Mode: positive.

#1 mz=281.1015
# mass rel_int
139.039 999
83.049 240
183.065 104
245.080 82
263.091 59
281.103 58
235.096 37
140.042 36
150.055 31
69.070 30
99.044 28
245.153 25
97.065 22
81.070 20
C14H17O6+; most likely C14H16O6 as [M+H]+. No structure assigned. (p = 0.97). Elutes at 4.1 min.
Peaks:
- 281.103: precursor
- 263.091: C14H15O5+
- 245.080: C14H13O4+
- 183.065: C9H11O4+
- 139.039: C7H7O3+
- 83.049: C5H7O+

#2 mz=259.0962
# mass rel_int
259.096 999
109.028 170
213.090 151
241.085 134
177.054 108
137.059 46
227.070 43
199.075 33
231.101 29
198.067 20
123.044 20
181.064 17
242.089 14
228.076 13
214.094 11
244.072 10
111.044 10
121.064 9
C15H15O4+; most likely C15H14O4 as [M+H]+. No structure assigned. (p = 0.94). Elutes at 4.1 min.
Peaks:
- 259.096: precursor
- 241.085: C15H13O3+
- 231.101: C14H15O3+
- 227.070: C14H11O3+
- 213.090: C14H13O2+
- 199.075: C13H11O2+
- 198.067: C13H10O2+•
- 181.064: C13H9O+
- 177.054: C10H9O3+
- 137.059: C8H9O2+
- 123.044: C7H7O2+
- 121.064: C8H9O+
- 111.044: C6H7O2+
- 109.028: C6H5O2+

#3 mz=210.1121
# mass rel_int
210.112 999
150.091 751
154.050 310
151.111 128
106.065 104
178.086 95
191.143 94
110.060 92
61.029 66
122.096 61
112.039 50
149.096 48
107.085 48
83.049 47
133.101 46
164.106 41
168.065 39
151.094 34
Ion formula C11H16NO3+; adduct and structure open. (p = 0.99). Elutes at 4.1 min.
Peaks:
- 210.112: precursor
- 178.086: C10H12NO2+
- 168.065: C8H10NO3+
- 164.106: C10H14NO+
- 154.050: C7H8NO3+
- 151.111: C10H15O+
- 150.091: C9H12NO+
- 149.096: C10H13O+
- 133.101: C10H13+
- 122.096: C8H12N+
- 112.039: C5H6NO2+
- 110.060: C6H8NO+
- 107.085: C8H11+
- 106.065: C7H8N+
- 83.049: C5H7O+
- 61.029: C2H5O2+

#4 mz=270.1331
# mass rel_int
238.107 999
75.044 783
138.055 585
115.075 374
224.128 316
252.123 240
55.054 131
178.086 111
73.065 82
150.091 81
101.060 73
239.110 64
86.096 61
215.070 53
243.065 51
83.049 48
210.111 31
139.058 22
C13H20NO5+; most likely C13H19NO5 as [M+H]+. No structure assigned. (p = 0.89). Elutes at 4.1 min.
Peaks:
- 252.123: C13H18NO4+
- 238.107: C12H16NO4+
- 224.128: C12H18NO3+
- 178.086: C10H12NO2+
- 150.091: C9H12NO+
- 138.055: C7H8NO2+
- 115.075: C6H11O2+
- 101.060: C5H9O2+
- 86.096: C5H12N+
- 83.049: C5H7O+
- 75.044: C3H7O2+
- 73.065: C4H9O+
- 55.054: C4H7+

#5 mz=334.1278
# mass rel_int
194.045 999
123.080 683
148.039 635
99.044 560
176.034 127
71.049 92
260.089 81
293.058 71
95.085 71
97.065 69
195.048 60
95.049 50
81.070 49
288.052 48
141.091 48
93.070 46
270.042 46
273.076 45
Ion formula C17H20NO6+; adduct and structure open. (p = 0.96). Elutes at 4.1 min.
Peaks:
- 273.076: C15H13O5+
- 194.045: C9H8NO4+
- 176.034: C9H6NO3+
- 148.039: C8H6NO2+
- 141.091: C8H13O2+
- 123.080: C8H11O+
- 99.044: C5H7O2+
- 97.065: C6H9O+
- 95.085: C7H11+
- 95.049: C6H7O+
- 93.070: C7H9+
- 81.070: C6H9+
- 71.049: C4H7O+

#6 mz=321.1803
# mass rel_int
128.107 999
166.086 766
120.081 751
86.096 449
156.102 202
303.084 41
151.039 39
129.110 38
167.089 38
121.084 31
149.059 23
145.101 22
Level 3: related to the [M+H]+ ion of Valylphenylalanine, CC(C)C(N)C(=O)NC(Cc1ccccc1)C(=O)O, with +C3H4O (+56.0262 Da). (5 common, 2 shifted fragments) Formula C17H24N2O4, [M+H]+. The scaffold is a hypothesis. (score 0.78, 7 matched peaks). Elutes at 4.2 min.
Peaks:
- 166.086: C9H12NO2+
- 149.059: C9H9O2+
- 128.107: C7H14NO+
- 120.081: C8H10N+

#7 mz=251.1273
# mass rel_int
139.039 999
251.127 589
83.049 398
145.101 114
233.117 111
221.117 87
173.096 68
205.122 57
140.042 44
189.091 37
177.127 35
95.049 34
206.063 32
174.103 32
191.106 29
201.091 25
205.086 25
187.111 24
Ion formula C14H19O4+; adduct and structure open. Likely class: Pyrans. (p = 1.00). Elutes at 4.2 min.
Peaks:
- 251.127: precursor
- 233.117: C14H17O3+
- 221.117: C13H17O3+
- 205.122: C13H17O2+
- 173.096: C12H13O+
- 145.101: C11H13+
- 139.039: C7H7O3+
- 83.049: C5H7O+

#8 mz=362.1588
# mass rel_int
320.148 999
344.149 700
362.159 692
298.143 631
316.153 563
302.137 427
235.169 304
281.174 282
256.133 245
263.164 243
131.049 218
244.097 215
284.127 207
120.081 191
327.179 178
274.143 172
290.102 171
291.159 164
C19H24NO6+; most likely C19H23NO6 as [M+H]+. No structure assigned. (p = 0.94). Elutes at 4.2 min.
Peaks:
- 362.159: precursor
- 344.149: C19H22NO5+
- 320.148: C17H22NO5+
- 316.153: C18H22NO4+
- 302.137: C17H20NO4+
- 298.143: C18H20NO3+
- 291.159: C17H23O4+
- 290.102: C15H16NO5+
- 284.127: C17H18NO3+
- 274.143: C16H20NO3+
- 263.164: C16H23O3+
- 256.133: C16H18NO2+
- 244.097: C14H14NO3+
- 131.049: C9H7O+
- 120.081: C8H10N+

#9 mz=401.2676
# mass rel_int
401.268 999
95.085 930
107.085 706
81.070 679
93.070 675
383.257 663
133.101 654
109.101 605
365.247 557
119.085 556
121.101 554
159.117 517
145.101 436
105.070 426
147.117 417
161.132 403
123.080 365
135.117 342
Ion formula C25H37O4+; adduct and structure open. (p = 1.00). Elutes at 4.2 min.
Peaks:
- 401.268: precursor
- 383.257: C25H35O3+
- 365.247: C25H33O2+
- 161.132: C12H17+
- 159.117: C12H15+
- 147.117: C11H15+
- 145.101: C11H13+
- 135.117: C10H15+
- 133.101: C10H13+
- 123.080: C8H11O+
- 121.101: C9H13+
- 119.085: C9H11+
- 109.101: C8H13+
- 107.085: C8H11+
- 105.070: C8H9+
- 95.085: C7H11+
- 93.070: C7H9+
- 81.070: C6H9+

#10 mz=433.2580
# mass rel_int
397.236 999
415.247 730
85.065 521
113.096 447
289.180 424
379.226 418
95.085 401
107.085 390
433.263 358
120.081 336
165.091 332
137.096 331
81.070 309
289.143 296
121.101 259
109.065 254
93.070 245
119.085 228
Precursor ion composition C25H37O6+; no structure assigned. Elutes at 4.2 min.
Peaks:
- 415.247: C25H35O5+
- 397.236: C25H33O4+
- 379.226: C25H31O3+
- 289.180: C18H25O3+
- 289.143: C17H21O4+
- 165.091: C10H13O2+
- 137.096: C9H13O+
- 121.101: C9H13+
- 119.085: C9H11+
- 113.096: C7H13O+
- 109.065: C7H9O+
- 107.085: C8H11+
- 95.085: C7H11+
- 93.070: C7H9+
- 85.065: C5H9O+
- 81.070: C6H9+

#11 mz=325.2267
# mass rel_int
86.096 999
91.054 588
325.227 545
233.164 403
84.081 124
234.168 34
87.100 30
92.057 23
Putatively Denatonium (C21H29N2O, [M]+): [N+](CC)(CC)(CC(=O)Nc1c(C)cccc1C)Cc1ccccc1. (Organic acids and derivatives > Carboxylic acids and derivatives). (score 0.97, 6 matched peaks). Elutes at 4.2 min.
Peaks:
- 325.227: precursor
- 233.164: C14H21N2O+
- 91.054: C7H7+ benzyl/tropylium
- 86.096: C5H12N+
- 84.081: C5H10N+

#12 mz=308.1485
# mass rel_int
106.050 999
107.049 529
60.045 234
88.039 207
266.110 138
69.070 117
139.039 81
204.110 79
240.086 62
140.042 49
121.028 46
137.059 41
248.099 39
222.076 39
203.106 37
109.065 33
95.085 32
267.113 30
C16H22NO5+; most likely C16H21NO5 as [M+H]+. No structure assigned. (p = 0.99). Elutes at 4.3 min.
Possible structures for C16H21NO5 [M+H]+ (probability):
- CC(C)=CCOc1ccc(CC(=O)NC(CO)C(=O)O)cc1 (in silico) (0.21)
- something else (0.79)
Peaks:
- 240.086: C11H14NO5+
- 139.039: C7H7O3+
- 137.059: C8H9O2+
- 121.028: C7H5O2+
- 107.049: C7H7O+
- 106.050: C3H8NO3+
- 88.039: C3H6NO2+
- 69.070: C5H9+
- 60.045: C2H6NO+

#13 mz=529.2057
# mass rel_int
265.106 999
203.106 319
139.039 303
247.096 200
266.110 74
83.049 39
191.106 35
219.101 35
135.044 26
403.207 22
Ion formula C28H33O10+; adduct and structure open. (p = 0.99). Elutes at 4.3 min.
Peaks:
- 265.106: C14H17O5+
- 247.096: C14H15O4+
- 203.106: C13H15O2+
- 139.039: C7H7O3+

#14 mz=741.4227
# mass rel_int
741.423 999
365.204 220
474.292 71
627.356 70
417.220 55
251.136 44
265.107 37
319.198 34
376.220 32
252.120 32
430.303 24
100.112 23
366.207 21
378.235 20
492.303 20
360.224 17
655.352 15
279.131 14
Unknown. Elutes at 4.3 min.

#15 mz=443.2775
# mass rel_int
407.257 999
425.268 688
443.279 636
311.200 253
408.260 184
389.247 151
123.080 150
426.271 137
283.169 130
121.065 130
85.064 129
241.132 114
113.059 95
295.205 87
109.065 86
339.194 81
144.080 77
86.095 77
Ion formula C27H39O5+; adduct and structure open. (p = 1.00). Elutes at 4.3 min.
Peaks:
- 443.279: precursor
- 425.268: C27H37O4+
- 407.257: C27H35O3+
- 389.247: C27H33O2+
- 339.194: C22H27O3+
- 311.200: C21H27O2+
- 295.205: C21H27O+
- 283.169: C19H23O2+
- 123.080: C8H11O+
- 121.065: C8H9O+
- 113.059: C6H9O2+
- 109.065: C7H9O+

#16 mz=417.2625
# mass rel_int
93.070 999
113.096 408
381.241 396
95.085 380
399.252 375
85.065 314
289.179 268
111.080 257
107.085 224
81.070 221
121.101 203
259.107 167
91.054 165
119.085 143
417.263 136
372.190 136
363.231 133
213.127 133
Ion formula C25H37O5+; adduct and structure open. (p = 1.00). Elutes at 4.3 min.
Peaks:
- 417.263: precursor
- 399.252: C25H35O4+
- 381.241: C25H33O3+
- 363.231: C25H31O2+
- 289.179: C18H25O3+
- 213.127: C15H17O+
- 121.101: C9H13+
- 119.085: C9H11+
- 113.096: C7H13O+
- 111.080: C7H11O+
- 107.085: C8H11+
- 95.085: C7H11+
- 93.070: C7H9+
- 91.054: C7H7+
- 85.065: C5H9O+
- 81.070: C6H9+

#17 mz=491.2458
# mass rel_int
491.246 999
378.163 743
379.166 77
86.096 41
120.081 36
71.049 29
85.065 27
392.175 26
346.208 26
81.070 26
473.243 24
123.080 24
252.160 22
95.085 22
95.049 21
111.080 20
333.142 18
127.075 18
Unknown. Elutes at 4.3 min.

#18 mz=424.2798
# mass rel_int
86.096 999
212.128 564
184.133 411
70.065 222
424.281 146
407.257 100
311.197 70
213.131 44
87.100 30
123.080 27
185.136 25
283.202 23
C22H38N3O5+; most likely C22H37N3O5 as [M+H]+. No structure assigned. (p = 0.76). Elutes at 4.3 min.
Peaks:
- 424.281: precursor
- 311.197: C16H27N2O4+
- 212.128: C11H18NO3+
- 184.133: C10H18NO2+
- 86.096: C5H12N+
- 70.065: C4H8N+

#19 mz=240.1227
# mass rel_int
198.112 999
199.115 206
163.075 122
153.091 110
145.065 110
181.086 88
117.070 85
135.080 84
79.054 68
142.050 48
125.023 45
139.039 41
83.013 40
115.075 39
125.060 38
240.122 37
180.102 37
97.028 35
C12H18NO4+; most likely C12H17NO4 as [M+H]+. No structure assigned. (p = 0.94). Elutes at 4.4 min.
Peaks:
- 240.122: precursor
- 198.112: C10H16NO3+
- 181.086: C10H13O3+
- 163.075: C10H11O2+
- 153.091: C9H13O2+
- 145.065: C10H9O+
- 142.050: C6H8NO3+
- 139.039: C7H7O3+
- 135.080: C9H11O+
- 125.023: C6H5O3+
- 117.070: C9H9+
- 79.054: C6H7+

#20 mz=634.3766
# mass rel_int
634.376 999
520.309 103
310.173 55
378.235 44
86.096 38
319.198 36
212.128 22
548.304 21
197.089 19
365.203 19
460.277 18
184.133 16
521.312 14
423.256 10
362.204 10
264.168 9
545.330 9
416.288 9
C30H53N5NaO8+; most likely C30H53N5O8 as [M+Na]+. No structure assigned. (p = 0.98). Elutes at 4.4 min.
Peaks:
- 634.376: precursor
- 548.304: C25H43N5NaO7+
- 545.330: C27H46N4NaO6+
- 520.309: C24H43N5NaO6+
- 423.256: C19H36N4NaO5+
- 416.288: C22H39N3NaO3+
- 310.173: C13H25N3NaO4+
- 264.168: C12H23N3NaO2+
- 212.128: C11H18NO3+
- 197.089: C7H14N2NaO3+
- 184.133: C10H18NO2+
- 86.096: C5H12N+

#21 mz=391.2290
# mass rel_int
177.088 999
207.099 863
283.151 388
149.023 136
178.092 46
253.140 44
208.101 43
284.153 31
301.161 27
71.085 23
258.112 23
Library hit: Hexa(methoxymethyl)melamine; C15H30N6O6; [M+H]+; O(C)CN(COC)c1nc(N(COC)COC)nc(N(COC)COC)n1. Isomers are not excluded. (Organonitrogen compounds). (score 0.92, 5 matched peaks). Elutes at 4.4 min.
Peaks:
- 301.161: C11H21N6O4+
- 207.099: C8H11N6O+
- 177.088: C7H9N6+

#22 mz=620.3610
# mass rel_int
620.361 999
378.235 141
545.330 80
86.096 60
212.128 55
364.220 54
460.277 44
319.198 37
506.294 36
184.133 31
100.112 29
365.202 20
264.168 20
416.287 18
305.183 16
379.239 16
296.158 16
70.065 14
C29H51N5NaO8+; most likely C29H51N5O8 as [M+Na]+. No structure assigned. (p = 0.94). Elutes at 4.4 min.
Peaks:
- 620.361: precursor
- 545.330: C27H46N4NaO6+
- 506.294: C23H41N5NaO6+
- 365.202: C14H29N4O7+
- 364.220: C17H31N3NaO4+
- 319.198: C16H28N2NaO3+
- 305.183: C15H26N2NaO3+
- 296.158: C12H23N3NaO4+
- 264.168: C12H23N3NaO2+
- 212.128: C11H18NO3+
- 184.133: C10H18NO2+
- 100.112: C6H14N+
- 86.096: C5H12N+
- 70.065: C4H8N+

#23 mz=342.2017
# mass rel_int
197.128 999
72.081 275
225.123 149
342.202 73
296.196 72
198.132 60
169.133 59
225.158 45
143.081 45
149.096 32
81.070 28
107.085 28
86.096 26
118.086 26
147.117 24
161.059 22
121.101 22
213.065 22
C16H28N3O5+; most likely C16H27N3O5 as [M+H]+. No structure assigned. Likely class: Carboxylic acids and derivatives. (p = 0.84). Elutes at 4.4 min.
Peaks:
- 342.202: precursor
- 296.196: C15H26N3O3+
- 225.123: C11H17N2O3+
- 197.128: C10H17N2O2+
- 169.133: C9H17N2O+
- 143.081: C6H11N2O2+
- 72.081: C4H10N+

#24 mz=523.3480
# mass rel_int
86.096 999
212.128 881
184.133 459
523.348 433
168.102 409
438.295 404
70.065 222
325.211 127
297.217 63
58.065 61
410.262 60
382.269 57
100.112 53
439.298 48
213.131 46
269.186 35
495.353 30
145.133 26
C27H47N4O6+; most likely C27H46N4O6 as [M+H]+. No structure assigned. (p = 0.97). Elutes at 4.4 min.
Peaks:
- 523.348: precursor
- 438.295: C23H40N3O5+
- 382.269: C20H36N3O4+
- 325.211: C17H29N2O4+
- 297.217: C16H29N2O3+
- 212.128: C11H18NO3+
- 184.133: C10H18NO2+
- 168.102: C9H14NO2+
- 100.112: C6H14N+
- 86.096: C5H12N+
- 70.065: C4H8N+
- 58.065: C3H8N+

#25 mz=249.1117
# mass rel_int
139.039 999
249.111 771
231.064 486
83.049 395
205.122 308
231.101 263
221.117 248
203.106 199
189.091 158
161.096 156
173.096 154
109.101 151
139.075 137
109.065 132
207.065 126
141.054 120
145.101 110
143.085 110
Ion formula C14H17O4+; adduct and structure open. (p = 1.00). Elutes at 4.4 min.
Peaks:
- 249.111: precursor
- 231.101: C14H15O3+
- 221.117: C13H17O3+
- 207.065: C11H11O4+
- 205.122: C13H17O2+
- 203.106: C13H15O2+
- 189.091: C12H13O2+
- 173.096: C12H13O+
- 161.096: C11H13O+
- 145.101: C11H13+
- 143.085: C11H11+
- 141.054: C7H9O3+
- 139.075: C8H11O2+
- 139.039: C7H7O3+
- 109.101: C8H13+
- 109.065: C7H9O+
- 83.049: C5H7O+

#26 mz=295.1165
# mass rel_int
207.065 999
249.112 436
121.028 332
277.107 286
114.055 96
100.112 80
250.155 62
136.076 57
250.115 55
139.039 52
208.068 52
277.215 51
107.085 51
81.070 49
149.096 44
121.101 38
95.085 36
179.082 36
C15H19O6+; most likely C15H18O6 as [M+H]+. No structure assigned. (p = 0.97). Elutes at 4.4 min.
Possible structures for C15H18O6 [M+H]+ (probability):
- COc1c(C)c2c(c(O)c1CCC(C)C(=O)O)C(=O)OC2 (0.22)
- something else (0.78)
Peaks:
- 277.107: C15H17O5+
- 249.112: C14H17O4+
- 207.065: C11H11O4+
- 149.096: C10H13O+
- 139.039: C7H7O3+
- 121.028: C7H5O2+
- 107.085: C8H11+
- 81.070: C6H9+

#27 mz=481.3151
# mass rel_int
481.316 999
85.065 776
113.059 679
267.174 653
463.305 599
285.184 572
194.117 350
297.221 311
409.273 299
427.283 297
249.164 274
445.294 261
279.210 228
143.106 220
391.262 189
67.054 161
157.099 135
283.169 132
C27H45O7+; most likely C27H44O7 as [M+H]+. No structure assigned. Likely class: Steroids and steroid derivatives. (p = 0.93). Elutes at 4.4 min.
Peaks:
- 481.316: precursor
- 463.305: C27H43O6+
- 445.294: C27H41O5+
- 427.283: C27H39O4+
- 409.273: C27H37O3+
- 391.262: C27H35O2+
- 249.164: C19H21+
- 143.106: C8H15O2+
- 113.059: C6H9O2+
- 85.065: C5H9O+
- 67.054: C5H7+

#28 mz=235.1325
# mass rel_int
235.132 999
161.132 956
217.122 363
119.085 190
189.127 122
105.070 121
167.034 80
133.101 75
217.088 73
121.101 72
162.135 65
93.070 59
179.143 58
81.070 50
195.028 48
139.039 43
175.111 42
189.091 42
C14H19O3+; most likely C14H18O3 as [M+H]+. No structure assigned. (p = 0.81). Elutes at 4.4 min.
Possible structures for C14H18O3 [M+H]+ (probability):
- 3-oxatetracyclo[7.2.2.25,8.01,5]pentadecane-2,4-dione, O=C1OC(=O)C23CCC(CC2)C2CCC13CC2 (0.07)
- CC1(C)CCCC2=C1CC1C(=O)OC(=O)C1C2 (0.06)
- something else (0.87)
Peaks:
- 235.132: precursor
- 217.122: C14H17O2+
- 189.127: C13H17O+
- 189.091: C12H13O2+
- 179.143: C12H19O+
- 175.111: C12H15O+
- 161.132: C12H17+
- 139.039: C7H7O3+
- 133.101: C10H13+
- 121.101: C9H13+
- 119.085: C9H11+
- 105.070: C8H9+
- 93.070: C7H9+
- 81.070: C6H9+

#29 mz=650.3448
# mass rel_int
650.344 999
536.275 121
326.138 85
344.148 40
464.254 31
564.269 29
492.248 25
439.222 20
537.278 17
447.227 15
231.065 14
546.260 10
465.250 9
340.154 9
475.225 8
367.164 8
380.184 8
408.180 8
Not annotated. Elutes at 4.4 min.

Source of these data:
Sample origin: Alternaria
Mass spectrometer: Q Exactive
This injection: extract: ethyl acetate; time: 3 weeks; material: fungal culture extract; method: C18 reverse phase, positive ESI, Q Exactive
Title: Chemical and Genetic Fungal Diversity
Keywords: LCMS, ALTERNARIA
